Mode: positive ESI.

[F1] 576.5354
274.2528	100 "C19H32N+";
257.2260	49 "C19H29+";
284.2952	45 "C18H38NO+";
275.2543	27;
292.2639	23 "C19H34NO+";
159.1169	19 "C12H15+";
258.2302	18;
145.1013	17 "C11H13+";
95.0846	14 "C7H11+";
558.5240	13 "C37H68NO2+";
81.0698	12 "C6H9+";
109.1011	12 "C8H13+";
285.3008	12;
380.3520	11 "C24H46NO2+";
179.1792	11 "C13H23+";
131.0855	11 "C10H11+";
173.1321	10 "C13H17+";
231.2102	9 "C17H27+";
164.9196	9;
147.1148	8;
293.2650	7;
192.1754	7 "C13H22N+";
105.0696	7 "C8H9+";
119.0854	7 "C9H11+";
217.1949	6 "C16H25+";
276.2586	6;
135.1173	6 "C10H15+";
121.1026	5;
201.1624	5;
229.1940	5 "C17H25+";
133.0999	5;
149.1334	5;
136.1136	5;
559.5303	4;
203.1802	4;
381.3534	4
Annotation: Ion C37H70NO3+, likely [M+H]+ of C37H69NO3; structure open. Likely class: Sphingolipids. (p = 0.97). RT = 11.2 min

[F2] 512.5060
494.4946	100 "C32H64NO2+";
284.2952	83 "C18H38NO+";
228.2324	56 "C14H30NO+";
266.2849	40 "C18H36N+";
495.4959	37;
264.2693	17;
285.2971	13;
476.4814	12 "C32H62NO+";
302.3084	12;
267.2874	11;
256.2648	10;
254.2840	10 "C17H36N+";
95.0848	9 "C7H11+";
109.0998	6;
496.5006	6;
303.3087	6;
81.0708	5;
229.2364	5;
97.1032	4;
176.0648	4
Annotation: Level 3: C32H65NO3 | [M+H]+ | Cer 32:0;O2 or isomer. Only the total of carbons and double bonds is known. Compound class: ceramide. RT = 10.6 min

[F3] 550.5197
276.2691	100 "C19H34N+";
256.2648	27;
277.2716	18;
294.2802	10;
548.5054	9;
264.2691	8 "C18H34N+";
108.0802	6 "C7H10N+";
257.2640	5;
334.3144	4;
250.2507	4
Annotation: Lipid Cer 35:2;O2 (C35H67NO3, [M+H]+); chains and positions are not fixed. (p = 0.95). RT = 10.9 min

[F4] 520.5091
264.2691	100 "C18H34N+";
517.2603	24;
265.2745	23;
282.2821	15;
158.9622	8;
216.9271	8;
518.2656	8;
252.2658	7;
517.3724	6;
142.9398	6;
176.0646	5;
226.9508	5;
80.9480	5;
181.0842	5;
236.2346	4;
283.2799	4
Annotation: Fragments are those of a ceramide. Mass fits Cer 18:1;O2/16:0, C34H67NO3, as [M+H-H2O]+. RT = 11.1 min

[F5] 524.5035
264.2688	100 "C18H34N+";
250.2528	28 "C17H32N+";
522.5967	24;
265.2715	23;
282.2794	17 "C18H36NO+";
252.2687	11 "C17H34N+";
236.2363	10 "C16H30N+";
251.2569	5
Annotation: [M+H]+ of Cer 18:1;O2/15:0, C33H65NO3 (rule-based lipid annotation). RT = 10.7 min

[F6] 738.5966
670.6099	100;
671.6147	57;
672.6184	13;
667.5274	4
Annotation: Not annotated. RT = 12.1 min

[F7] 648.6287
264.2683	100 "C18H34N+";
265.2720	22;
282.2792	19 "C18H36NO+";
252.2699	11;
630.6160	6 "C42H80NO2+";
283.2814	4
Annotation: Head-group and chain ions give ceramide: Cer 18:1;O2/24:1, C42H81NO3, [M+H]+. RT = 12.2 min

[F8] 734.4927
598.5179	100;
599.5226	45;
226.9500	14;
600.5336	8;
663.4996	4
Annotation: Not annotated. RT = 11.2 min

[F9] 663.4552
495.2663	100 "C30H40O4P+";
551.3278	64 "C34H48O4P+";
439.2040	45 "C26H32O4P+";
607.3959	31;
496.2708	29;
552.3347	29 "C34H49O4P+•";
226.9502	17;
608.3901	13;
440.2104	12;
663.4594	11 "precursor";
383.1403	9 "C22H24O4P+";
158.9646	8;
264.2655	7;
553.3340	6;
497.2721	6;
600.5300	4
Annotation: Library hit: Tris(2,4-di-tert-butylphenyl)phosphate; C42H63O4P; [M+H]+; CC(C)(C)c1ccc(OP(=O)(Oc2ccc(C(C)(C)C)cc2C(C)(C)C)Oc2ccc(C(C)(C)C)cc2C(C)(C)C)c(C(C)(C)C)c1. (Organic phosphoric acids and derivatives). RT = 11.5 min

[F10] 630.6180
264.2699	100;
226.9515	44;
265.2708	28;
282.2787	18 "C18H36NO+";
252.2700	15;
158.9636	7;
283.2799	6;
90.9756	6;
627.5262	6
Annotation: Head-group and chain ions give ceramide: Cer 18:1;O2/24:1, C42H81NO3, [M+H-H2O]+. RT = 12.2 min

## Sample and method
Species: Kyphosus
Mass spectrometer: maXis
Material: gut digesta
Extract: 50% MeOH/H2O
Gut section: midgut
Method: polar C18, ESI positive, DDA, maXis HD
Title: Fishgut Samples from Kona June 2019
